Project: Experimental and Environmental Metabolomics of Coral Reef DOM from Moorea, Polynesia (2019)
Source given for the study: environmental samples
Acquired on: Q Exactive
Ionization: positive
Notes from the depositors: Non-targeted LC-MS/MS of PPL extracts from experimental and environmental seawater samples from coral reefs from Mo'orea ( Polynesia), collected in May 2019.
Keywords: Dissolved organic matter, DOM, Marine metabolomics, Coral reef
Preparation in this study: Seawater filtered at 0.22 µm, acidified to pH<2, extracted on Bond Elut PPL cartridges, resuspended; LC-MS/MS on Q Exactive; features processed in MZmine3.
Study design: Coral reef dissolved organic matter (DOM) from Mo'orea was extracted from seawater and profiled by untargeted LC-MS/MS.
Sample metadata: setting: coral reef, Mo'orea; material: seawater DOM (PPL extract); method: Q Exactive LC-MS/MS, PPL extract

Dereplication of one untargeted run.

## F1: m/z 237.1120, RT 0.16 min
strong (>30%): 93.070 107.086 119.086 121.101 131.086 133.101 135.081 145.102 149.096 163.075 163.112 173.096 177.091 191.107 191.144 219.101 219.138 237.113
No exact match. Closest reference: a known compound, CC(C(=O)O)=C1CCC2(C)CCC(=O)C(C)C2C1=O ([M+H]+ 265.1434), shifted by -28.0313 (-C2H4). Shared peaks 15, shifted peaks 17. Likely C13H16O4, observed as [M+H]+. The formula is firmer than the structure.

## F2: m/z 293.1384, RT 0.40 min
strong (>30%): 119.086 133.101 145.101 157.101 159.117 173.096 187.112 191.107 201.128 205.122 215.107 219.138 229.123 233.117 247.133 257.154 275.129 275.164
Unassigned.

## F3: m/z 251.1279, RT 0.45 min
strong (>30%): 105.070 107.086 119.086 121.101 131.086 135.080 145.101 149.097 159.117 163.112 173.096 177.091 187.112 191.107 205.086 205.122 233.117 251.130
Not annotated.

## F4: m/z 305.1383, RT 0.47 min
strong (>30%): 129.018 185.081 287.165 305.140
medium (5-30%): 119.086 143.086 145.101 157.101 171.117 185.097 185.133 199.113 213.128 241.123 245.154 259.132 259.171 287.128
Ion formula C17H21O5+; adduct and structure open.

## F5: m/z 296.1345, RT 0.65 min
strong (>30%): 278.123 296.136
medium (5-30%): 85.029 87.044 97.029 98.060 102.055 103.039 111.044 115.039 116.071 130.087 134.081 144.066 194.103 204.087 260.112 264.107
Likely formula C11H21NO8 ([M+H]+, ion C11H22NO8+).

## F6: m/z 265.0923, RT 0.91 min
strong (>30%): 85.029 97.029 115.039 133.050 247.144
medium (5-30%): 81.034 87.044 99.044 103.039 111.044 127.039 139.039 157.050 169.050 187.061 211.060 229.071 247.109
Ion formula C10H17O8+; adduct and structure open.

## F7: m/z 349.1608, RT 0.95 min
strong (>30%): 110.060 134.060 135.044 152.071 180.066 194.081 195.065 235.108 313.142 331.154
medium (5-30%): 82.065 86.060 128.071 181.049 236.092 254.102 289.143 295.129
Likely formula C14H24N2O8 ([M+H]+, ion C14H25N2O8+).

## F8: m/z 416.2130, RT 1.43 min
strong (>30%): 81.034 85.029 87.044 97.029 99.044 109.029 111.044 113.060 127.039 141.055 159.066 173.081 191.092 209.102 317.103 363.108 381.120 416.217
Likely formula C16H30O11 ([M+NH4]+, ion C16H34NO11+).

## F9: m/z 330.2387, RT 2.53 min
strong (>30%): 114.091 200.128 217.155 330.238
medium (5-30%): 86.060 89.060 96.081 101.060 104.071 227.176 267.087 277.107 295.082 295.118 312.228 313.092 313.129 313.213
Likely formula C16H31N3O4 ([M+H]+, ion C16H32N3O4+).
Structure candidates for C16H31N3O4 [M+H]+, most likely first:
  NCCCCCC(=O)NCCCCCC(=O)NCCCC(=O)O (in silico) 0.10
  none of these 0.90

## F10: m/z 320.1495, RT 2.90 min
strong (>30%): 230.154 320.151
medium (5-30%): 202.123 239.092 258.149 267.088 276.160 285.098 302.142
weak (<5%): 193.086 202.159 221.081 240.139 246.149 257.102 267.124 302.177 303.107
Likely formula C17H21NO5 ([M+H]+, ion C17H22NO5+).

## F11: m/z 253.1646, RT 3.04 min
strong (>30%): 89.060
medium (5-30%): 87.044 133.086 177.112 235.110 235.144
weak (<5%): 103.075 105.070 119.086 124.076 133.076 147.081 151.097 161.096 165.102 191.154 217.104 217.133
Likely formula C11H24O6 ([M+H]+, ion C11H25O6+).

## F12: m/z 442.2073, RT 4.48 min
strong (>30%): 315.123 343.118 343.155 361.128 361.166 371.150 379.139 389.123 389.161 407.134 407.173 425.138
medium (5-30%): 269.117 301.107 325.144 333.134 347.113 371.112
Unassigned.

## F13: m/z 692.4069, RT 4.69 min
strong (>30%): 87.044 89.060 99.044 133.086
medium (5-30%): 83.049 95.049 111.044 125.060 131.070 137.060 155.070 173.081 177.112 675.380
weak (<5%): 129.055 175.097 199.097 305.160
Likely formula C30H58O16 ([M+NH4]+, ion C30H62NO16+).

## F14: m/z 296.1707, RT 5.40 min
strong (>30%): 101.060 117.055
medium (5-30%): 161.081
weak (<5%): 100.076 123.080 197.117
Ion formula C12H26NO7+; adduct and structure open.

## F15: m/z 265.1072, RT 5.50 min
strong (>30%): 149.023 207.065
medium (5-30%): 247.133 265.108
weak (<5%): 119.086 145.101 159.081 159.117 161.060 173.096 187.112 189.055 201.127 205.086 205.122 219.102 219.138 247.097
Ion formula C14H17O5+; adduct and structure open.

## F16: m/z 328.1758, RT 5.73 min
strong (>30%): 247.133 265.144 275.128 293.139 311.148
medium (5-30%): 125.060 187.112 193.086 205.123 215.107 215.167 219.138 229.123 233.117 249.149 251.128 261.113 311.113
Ion formula C16H26NO6+; adduct and structure open.

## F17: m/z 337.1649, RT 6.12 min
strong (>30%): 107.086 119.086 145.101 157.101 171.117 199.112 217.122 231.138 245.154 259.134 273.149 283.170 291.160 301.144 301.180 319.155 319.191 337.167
Unknown.

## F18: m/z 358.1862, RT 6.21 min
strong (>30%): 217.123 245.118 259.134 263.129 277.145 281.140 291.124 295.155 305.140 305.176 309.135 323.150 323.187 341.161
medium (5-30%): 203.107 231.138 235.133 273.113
Likely formula C17H24O7 ([M+NH4]+, ion C17H28NO7+).
Structure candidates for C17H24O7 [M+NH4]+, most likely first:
  COC(=O)CC1C(=O)OC2OC3(C)CCC4C(C)CCC1C24OO3 0.14
  none of these 0.86

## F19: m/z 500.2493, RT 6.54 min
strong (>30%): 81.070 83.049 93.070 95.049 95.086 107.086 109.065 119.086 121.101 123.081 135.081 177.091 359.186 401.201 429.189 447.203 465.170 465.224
Likely formula C24H34O10 ([M+NH4]+, ion C24H38NO10+).

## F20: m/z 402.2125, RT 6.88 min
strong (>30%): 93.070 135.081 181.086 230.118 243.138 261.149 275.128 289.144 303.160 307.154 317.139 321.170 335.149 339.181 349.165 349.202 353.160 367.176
Ion formula C19H32NO8+; adduct and structure open.

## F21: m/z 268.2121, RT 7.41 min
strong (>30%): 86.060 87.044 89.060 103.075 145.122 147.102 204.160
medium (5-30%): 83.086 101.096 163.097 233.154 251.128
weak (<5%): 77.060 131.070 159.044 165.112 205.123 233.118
Ion formula C12H30NO5+; adduct and structure open.

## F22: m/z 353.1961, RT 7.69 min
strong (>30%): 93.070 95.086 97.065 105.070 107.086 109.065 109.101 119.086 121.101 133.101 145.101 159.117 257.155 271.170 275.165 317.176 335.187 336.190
Ion formula C19H29O6+; adduct and structure open.

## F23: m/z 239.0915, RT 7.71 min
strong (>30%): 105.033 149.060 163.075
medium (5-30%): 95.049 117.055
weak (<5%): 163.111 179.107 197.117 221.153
Likely formula C12H14O5 ([M+H]+, ion C12H15O5+).

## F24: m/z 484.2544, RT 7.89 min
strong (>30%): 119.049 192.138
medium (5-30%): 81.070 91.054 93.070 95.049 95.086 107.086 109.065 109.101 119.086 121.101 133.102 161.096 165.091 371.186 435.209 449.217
Ion formula C24H38NO9+; adduct and structure open.

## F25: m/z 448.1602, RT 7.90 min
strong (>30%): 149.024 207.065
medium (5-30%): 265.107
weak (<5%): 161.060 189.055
Likely formula C22H22O9 ([M+NH4]+, ion C22H26NO9+).

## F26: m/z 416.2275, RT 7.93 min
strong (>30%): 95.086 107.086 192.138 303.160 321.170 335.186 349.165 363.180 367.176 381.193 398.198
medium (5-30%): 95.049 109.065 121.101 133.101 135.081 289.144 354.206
Ion formula C20H34NO8+; adduct and structure open.

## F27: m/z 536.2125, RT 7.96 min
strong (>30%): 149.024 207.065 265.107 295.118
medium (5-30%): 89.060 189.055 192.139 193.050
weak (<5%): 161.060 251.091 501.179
Likely formula C26H30O11 ([M+NH4]+, ion C26H34NO11+).

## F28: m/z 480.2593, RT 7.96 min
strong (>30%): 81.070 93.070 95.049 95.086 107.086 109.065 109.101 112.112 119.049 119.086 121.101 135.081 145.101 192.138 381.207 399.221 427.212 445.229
Ion formula C25H38NO8+; adduct and structure open.

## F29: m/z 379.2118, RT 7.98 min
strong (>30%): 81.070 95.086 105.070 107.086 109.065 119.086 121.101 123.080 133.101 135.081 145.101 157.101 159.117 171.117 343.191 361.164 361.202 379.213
Likely formula C21H30O6 ([M+H]+, ion C21H31O6+).
